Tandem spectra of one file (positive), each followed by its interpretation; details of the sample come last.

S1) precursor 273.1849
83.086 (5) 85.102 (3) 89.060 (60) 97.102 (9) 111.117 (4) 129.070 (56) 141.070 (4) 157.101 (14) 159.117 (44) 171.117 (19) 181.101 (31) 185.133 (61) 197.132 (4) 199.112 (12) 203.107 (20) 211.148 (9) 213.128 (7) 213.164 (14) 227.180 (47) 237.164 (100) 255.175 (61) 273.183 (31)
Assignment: Composition C18H25O2+; not identified further. Estimated probability 1.00. Retention 10.5 min.
Peaks: 83.086 = C6H11+; 97.102 = C7H13+; 129.070 = C10H9+; 157.101 = C12H13+; 159.117 = C12H15+; 171.117 = C13H15+; 185.133 = C14H17+ loss of C4H8O2; 199.112 = C14H15O+ loss of C4H10O; 203.107 = C13H15O2+ loss of C5H10; 211.148 = C16H19+ loss of C2H6O2; 213.128 = C15H17O+ loss of C3H8O; 213.164 = C16H21+ loss of C2H4O2; 227.180 = C17H23+ loss of CH2O2; 237.164 = C18H21+ loss of 2 H2O; 255.175 = C18H23O+ loss of H2O; 273.183 = C18H25O2+ (precursor)

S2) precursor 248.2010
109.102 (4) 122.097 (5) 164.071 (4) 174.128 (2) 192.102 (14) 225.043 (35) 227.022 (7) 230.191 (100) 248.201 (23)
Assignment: C16H26NO+; most likely C16H25NO as [M+H]+. No structure assigned. Estimated probability 0.98. Retention 10.5 min.
Peaks: 109.102 = C8H13+; 122.097 = C8H12N+; 230.191 = C16H24N+ loss of H2O; 248.201 = C16H26NO+ (precursor)

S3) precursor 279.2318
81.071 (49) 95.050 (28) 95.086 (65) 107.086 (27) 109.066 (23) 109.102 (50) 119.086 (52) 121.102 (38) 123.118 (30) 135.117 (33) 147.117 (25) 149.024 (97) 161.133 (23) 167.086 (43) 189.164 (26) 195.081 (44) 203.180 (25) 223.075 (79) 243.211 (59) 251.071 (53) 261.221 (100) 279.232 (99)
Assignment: Composition C18H31O2+; not identified further. Estimated probability 0.99. Retention 10.5 min.
Peaks: 81.071 = C6H9+; 95.050 = C6H7O+; 95.086 = C7H11+; 107.086 = C8H11+; 109.066 = C7H9O+; 109.102 = C8H13+; 119.086 = C9H11+; 121.102 = C9H13+; 123.118 = C9H15+; 135.117 = C10H15+; 147.117 = C11H15+; 161.133 = C12H17+; 189.164 = C14H21+ loss of C4H10O2; 203.180 = C15H23+ loss of C3H8O2; 243.211 = C18H27+ loss of 2 H2O; 261.221 = C18H29O+ loss of H2O; 279.232 = C18H31O2+ (precursor)

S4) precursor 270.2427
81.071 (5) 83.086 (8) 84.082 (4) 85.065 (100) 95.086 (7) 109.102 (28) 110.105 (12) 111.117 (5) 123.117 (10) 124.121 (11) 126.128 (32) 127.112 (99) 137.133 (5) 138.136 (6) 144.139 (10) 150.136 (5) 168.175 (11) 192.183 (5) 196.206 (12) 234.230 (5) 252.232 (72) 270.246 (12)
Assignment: Composition C16H32NO2+; not identified further. Estimated probability 0.99. Retention 10.5 min.
Peaks: 81.071 = C6H9+; 83.086 = C6H11+; 84.082 = C5H10N+; 85.065 = C5H9O+; 95.086 = C7H11+; 109.102 = C8H13+; 111.117 = C8H15+; 123.117 = C9H15+; 126.128 = C8H16N+; 127.112 = C8H15O+; 137.133 = C10H17+; 144.139 = C8H18NO+; 168.175 = C11H22N+; 196.206 = C13H26N+ loss of C3H6O2; 252.232 = C16H30NO+ loss of H2O; 270.246 = C16H32NO2+ (precursor)

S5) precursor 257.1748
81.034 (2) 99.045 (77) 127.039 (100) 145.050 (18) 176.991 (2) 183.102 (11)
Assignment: C14H25O4+; most likely C14H24O4 as [M+H]+. No structure assigned. Estimated probability 0.98. Retention 10.6 min.
Peaks: 99.045 = C5H7O2+; 127.039 = C6H7O3+; 145.050 = C6H9O4+; 183.102 = C10H15O3+ loss of C4H10O

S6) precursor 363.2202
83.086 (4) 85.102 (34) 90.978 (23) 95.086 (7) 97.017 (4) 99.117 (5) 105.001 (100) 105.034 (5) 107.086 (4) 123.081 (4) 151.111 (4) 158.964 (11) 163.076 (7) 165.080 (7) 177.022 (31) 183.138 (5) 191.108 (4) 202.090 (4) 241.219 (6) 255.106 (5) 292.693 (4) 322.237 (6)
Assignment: C18H35O5S+; most likely C18H34O5S as [M+H]+. No structure assigned. Likely class: Carboxylic acids and derivatives. Estimated probability 0.92. Retention 10.5 min.
Possible structures for C18H34O5S [M+H]+ (probability): CCCCCCCCCCCCOC(=O)CCS(=O)CCC(=O)O (in silico): 0.12; something else: 0.88
Peaks: 85.102 = C6H13+; 95.086 = C7H11+; 99.117 = C7H15+; 105.001 = C3H5O2S+; 105.034 = C7H5O+; 107.086 = C8H11+; 123.081 = C8H11O+; 163.076 = C10H11O2+; 177.022 = C6H9O4S+; 183.138 = C11H19O2+; 191.108 = C12H15O2+

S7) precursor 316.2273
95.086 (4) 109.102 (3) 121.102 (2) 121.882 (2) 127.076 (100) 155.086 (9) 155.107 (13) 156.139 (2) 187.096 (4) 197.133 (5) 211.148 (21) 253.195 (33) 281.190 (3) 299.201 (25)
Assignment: Composition C20H30NO2+; not identified further. Estimated probability 1.00. Retention 10.5 min.
Peaks: 127.076 = C7H11O2+; 155.086 = C12H11+; 155.107 = C9H15O2+; 197.133 = C15H17+; 211.148 = C16H19+; 253.195 = C19H25+ loss of CH5NO2; 299.201 = C20H27O2+ loss of NH3

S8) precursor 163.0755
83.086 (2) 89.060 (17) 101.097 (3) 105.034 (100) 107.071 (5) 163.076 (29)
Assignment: Composition C10H11O2+; not identified further. Estimated probability 1.00. Retention 10.4 min.
Possible structures for C10H10O2 [M+H]+ (probability): Benzoylacetone, CC(=O)CC(=O)c1ccccc1: 0.48; Allyl benzoate, C=CCOC(=O)c1ccccc1: 0.10; something else: 0.42
Peaks: 105.034 = C7H5O+ loss of C3H6O; 163.076 = C10H11O2+ (precursor)

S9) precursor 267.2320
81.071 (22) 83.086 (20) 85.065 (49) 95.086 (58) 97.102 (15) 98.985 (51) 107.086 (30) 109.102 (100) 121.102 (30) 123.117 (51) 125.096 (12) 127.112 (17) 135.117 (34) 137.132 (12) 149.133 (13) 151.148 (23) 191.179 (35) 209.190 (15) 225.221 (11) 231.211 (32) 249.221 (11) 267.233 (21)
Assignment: Composition C17H31O2+; not identified further. Estimated probability 0.99. Retention 10.5 min.
Peaks: 81.071 = C6H9+; 83.086 = C6H11+; 85.065 = C5H9O+; 95.086 = C7H11+; 97.102 = C7H13+; 107.086 = C8H11+; 109.102 = C8H13+; 121.102 = C9H13+; 123.117 = C9H15+; 125.096 = C8H13O+; 127.112 = C8H15O+; 135.117 = C10H15+; 137.132 = C10H17+; 149.133 = C11H17+; 151.148 = C11H19+; 191.179 = C14H23+ loss of C3H8O2; 209.190 = C14H25O+ loss of C3H6O; 225.221 = C15H29O+ loss of C2H2O; 231.211 = C17H27+ loss of 2 H2O; 267.233 = C17H31O2+ (precursor)

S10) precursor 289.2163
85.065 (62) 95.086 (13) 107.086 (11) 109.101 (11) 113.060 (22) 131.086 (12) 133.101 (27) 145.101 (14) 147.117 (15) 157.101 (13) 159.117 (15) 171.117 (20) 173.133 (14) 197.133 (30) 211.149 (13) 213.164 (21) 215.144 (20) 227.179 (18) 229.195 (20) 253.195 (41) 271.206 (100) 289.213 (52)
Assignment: [M+H]+ of C19H28O2. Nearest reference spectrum Dehydroepiandrosterone, CC12CCC3C(CC=C4CC(O)CCC43C)C1CCC2=O; the fit is partial, so an isomer is as likely. Alternative with the same formula: androstanedione (CC12CCC3C(CCC4CC(=O)CCC43C)C1CCC2=O). Retention 10.5 min.
Peaks: 95.086 = C7H11+; 107.086 = C8H11+; 109.101 = C8H13+; 131.086 = C10H11+; 133.101 = C10H13+; 145.101 = C11H13+; 147.117 = C11H15+; 157.101 = C12H13+; 159.117 = C12H15+; 171.117 = C13H15+; 173.133 = C13H17+; 211.149 = C16H19+ loss of C3H10O2; 213.164 = C16H21+ loss of C3H8O2; 215.144 = C15H19O+ loss of C4H10O; 227.179 = C17H23+ loss of C2H6O2; 253.195 = C19H25+ loss of 2 H2O; 271.206 = C19H27O+ loss of H2O

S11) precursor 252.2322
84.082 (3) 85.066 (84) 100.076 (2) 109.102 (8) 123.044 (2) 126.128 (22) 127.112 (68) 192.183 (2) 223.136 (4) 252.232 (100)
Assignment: Best ion formula, uncertain: C16H30NO+. Estimated probability 0.81. Retention 10.5 min.
Peaks: 85.066 = C5H9O+; 109.102 = C8H13+; 126.128 = C8H16N+; 127.112 = C8H15O+; 252.232 = C16H30NO+ (precursor)

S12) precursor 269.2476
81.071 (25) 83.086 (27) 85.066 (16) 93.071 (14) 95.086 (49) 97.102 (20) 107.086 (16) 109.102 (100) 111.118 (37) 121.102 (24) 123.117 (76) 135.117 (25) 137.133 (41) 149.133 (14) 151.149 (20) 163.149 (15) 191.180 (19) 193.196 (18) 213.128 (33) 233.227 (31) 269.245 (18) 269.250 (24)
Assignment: Composition C17H33O2+; not identified further. Estimated probability 1.00. Retention 10.6 min.
Peaks: 81.071 = C6H9+; 83.086 = C6H11+; 85.066 = C5H9O+; 93.071 = C7H9+; 95.086 = C7H11+; 97.102 = C7H13+; 107.086 = C8H11+; 109.102 = C8H13+; 111.118 = C8H15+; 121.102 = C9H13+; 123.117 = C9H15+; 135.117 = C10H15+; 137.133 = C10H17+; 151.149 = C11H19+; 191.180 = C14H23+ loss of C3H10O2; 193.196 = C14H25+ loss of C3H8O2; 233.227 = C17H29+ loss of 2 H2O; 269.245 = C17H33O2+ (precursor); 269.250 = C17H33O2+ (precursor)

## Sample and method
Source given for the study: environmental samples
Instrument: Q Exactive
Sample: method: acidic mobile phase; material: seawater dissolved organic matter; setting: surface seawater, pier
Project: 2D-DOM I
Keywords: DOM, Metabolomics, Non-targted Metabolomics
